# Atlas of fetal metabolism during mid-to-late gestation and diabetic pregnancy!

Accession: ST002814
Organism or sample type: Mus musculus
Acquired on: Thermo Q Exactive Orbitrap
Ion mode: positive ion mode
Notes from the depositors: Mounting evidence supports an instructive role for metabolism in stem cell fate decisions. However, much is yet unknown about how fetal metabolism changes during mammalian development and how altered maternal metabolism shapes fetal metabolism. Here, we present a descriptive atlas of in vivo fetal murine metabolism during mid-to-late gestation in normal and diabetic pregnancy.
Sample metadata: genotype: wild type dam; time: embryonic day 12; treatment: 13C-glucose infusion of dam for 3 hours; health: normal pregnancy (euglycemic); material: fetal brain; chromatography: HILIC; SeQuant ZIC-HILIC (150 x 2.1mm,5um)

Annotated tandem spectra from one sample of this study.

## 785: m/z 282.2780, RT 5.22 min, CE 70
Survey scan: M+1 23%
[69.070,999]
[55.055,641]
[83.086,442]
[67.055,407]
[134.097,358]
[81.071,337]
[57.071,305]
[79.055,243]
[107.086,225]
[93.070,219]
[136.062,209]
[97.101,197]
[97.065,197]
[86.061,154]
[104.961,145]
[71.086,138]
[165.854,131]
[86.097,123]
[M+H]+ of C18H35NO. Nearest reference: FA 18:1 amide; the fit is partial. The chain is known only by its carbons and double bonds.
Annotated peaks: 93.070: C7H9+; 83.086: C6H11+; 81.071: C6H9+; 79.055: C6H7+; 71.086: C5H11+; 69.070: C5H9+; 67.055: C5H7+; 57.071: C4H9+; 55.055: C4H7+

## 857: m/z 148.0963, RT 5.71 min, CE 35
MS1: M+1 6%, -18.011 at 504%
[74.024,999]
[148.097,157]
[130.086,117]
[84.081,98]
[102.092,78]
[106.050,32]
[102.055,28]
Ion formula C6H14NO3+; adduct and structure open. Likely class: Carboxylic acids and derivatives.
Annotated peaks: 148.097: C6H14NO3+ precursor; 130.086: C6H12NO2+; 102.092: C5H12NO+; 84.081: C5H10N+; 74.024: C2H4NO2+

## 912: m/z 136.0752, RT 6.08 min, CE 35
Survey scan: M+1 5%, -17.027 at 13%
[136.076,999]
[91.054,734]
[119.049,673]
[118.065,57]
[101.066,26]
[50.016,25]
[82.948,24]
Ion formula C8H10NO+; adduct and structure open. May be an in-source fragment.
Annotated peaks: 136.076: C8H10NO+ precursor; 119.049: C8H7O+; 118.065: C8H8N+; 91.054: C7H7+

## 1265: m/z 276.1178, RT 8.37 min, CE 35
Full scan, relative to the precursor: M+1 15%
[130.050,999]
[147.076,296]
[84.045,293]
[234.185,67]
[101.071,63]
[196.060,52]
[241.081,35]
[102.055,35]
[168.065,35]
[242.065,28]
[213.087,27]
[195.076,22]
Ion formula C10H18N3O6+; adduct and structure open. Likely class: Carboxylic acids and derivatives.
Annotated peaks: 196.060: C9H10NO4+; 147.076: C5H11N2O3+; 130.050: C5H8NO3+; 101.071: C4H9N2O+; 84.045: C4H6NO+

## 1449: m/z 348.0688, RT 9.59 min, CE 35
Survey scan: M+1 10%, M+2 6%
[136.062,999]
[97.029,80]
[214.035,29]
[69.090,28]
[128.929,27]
Ion C10H15N5O7P+, likely [M+H]+ of C10H14N5O7P; structure open.
Ranked candidates for C10H14N5O7P [M+H]+: adenosine 5'-monophosphate, Nc1ncnc2c1ncn2C1OC(COP(=O)(O)O)C(O)C1O (0.44); 2'-Adenylic acid, Nc1ncnc2c1ncn2C1OC(CO)C(O)C1OP(=O)(O)O (0.09); something else (0.47)
Annotated peaks: 136.062: C5H6N5+; 97.029: C5H5O2+

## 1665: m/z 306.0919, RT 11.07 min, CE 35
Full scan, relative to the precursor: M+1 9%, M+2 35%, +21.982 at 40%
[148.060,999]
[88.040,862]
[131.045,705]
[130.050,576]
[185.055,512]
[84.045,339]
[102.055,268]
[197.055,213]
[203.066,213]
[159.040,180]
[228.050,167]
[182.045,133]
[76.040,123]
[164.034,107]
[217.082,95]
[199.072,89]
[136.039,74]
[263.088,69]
Ion C10H16N3O8+, likely [M+H]+ of C10H15N3O8; structure open.
Ranked candidates for C10H15N3O8 [M+H]+: NC(=O)NC(CC(=O)O)C(=O)NC(CCC(=O)O)C(=O)O (in silico) (0.23); something else (0.77)
Annotated peaks: 263.088: C9H15N2O7+; 228.050: C9H10NO6+; 217.082: C8H13N2O5+; 203.066: C7H11N2O5+; 199.072: C8H11N2O4+; 197.055: C8H9N2O4+; 185.055: C7H9N2O4+; 182.045: C8H8NO4+; 164.034: C8H6NO3+; 159.040: C5H7N2O4+; 148.060: C5H10NO4+; 136.039: C7H6NO2+; 131.045: C4H7N2O3+; 130.050: C5H8NO3+; 102.055: C4H8NO2+; 88.040: C3H6NO2+; 84.045: C4H6NO+; 76.040: C2H6NO2+

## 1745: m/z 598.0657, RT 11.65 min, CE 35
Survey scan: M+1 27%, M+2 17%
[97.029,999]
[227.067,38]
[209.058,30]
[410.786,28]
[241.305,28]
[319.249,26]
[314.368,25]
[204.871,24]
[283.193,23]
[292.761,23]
Ion C15H26N3O18P2+, likely [M+NH4]+ of C15H22N2O18P2; structure open. Likely class: Pyrimidine nucleotides.
Ranked candidates for C15H22N2O18P2 [M+NH4]+: Uridine 5'-diphosphoglucuronic acid, O=C(O)C1OC(OP(=O)(O)OP(=O)(O)OCC2OC(n3ccc(=O)[nH]c3=O)C(O)C2O)C(O)C(O)C1O (0.30); O=CC(O)C(O)C(O)C(O)C(=O)OP(=O)(OCC1OC(n2ccc(=O)[nH]c2=O)C(O)C1O)OP(=O)(O)O (0.07); O=C(O)C1OC(OC2C(COP(=O)(O)OP(=O)(O)O)OC(n3ccc(=O)[nH]c3=O)C2O)C(O)C(O)C1O (0.06); O=C(O)C1OC(O)C(OP(=O)(O)OP(=O)(O)OCC2OC(n3ccc(=O)[nH]c3=O)C(O)C2O)C(O)C1O (0.05); something else (0.52)
Annotated peaks: 97.029: C5H5O2+

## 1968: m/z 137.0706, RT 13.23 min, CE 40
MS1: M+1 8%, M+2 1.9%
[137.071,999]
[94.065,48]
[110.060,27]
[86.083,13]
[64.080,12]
Ion formula C7H9N2O+; adduct and structure open.
Annotated peaks: 137.071: C7H9N2O+ precursor; 110.060: C6H8NO+; 94.065: C6H8N+
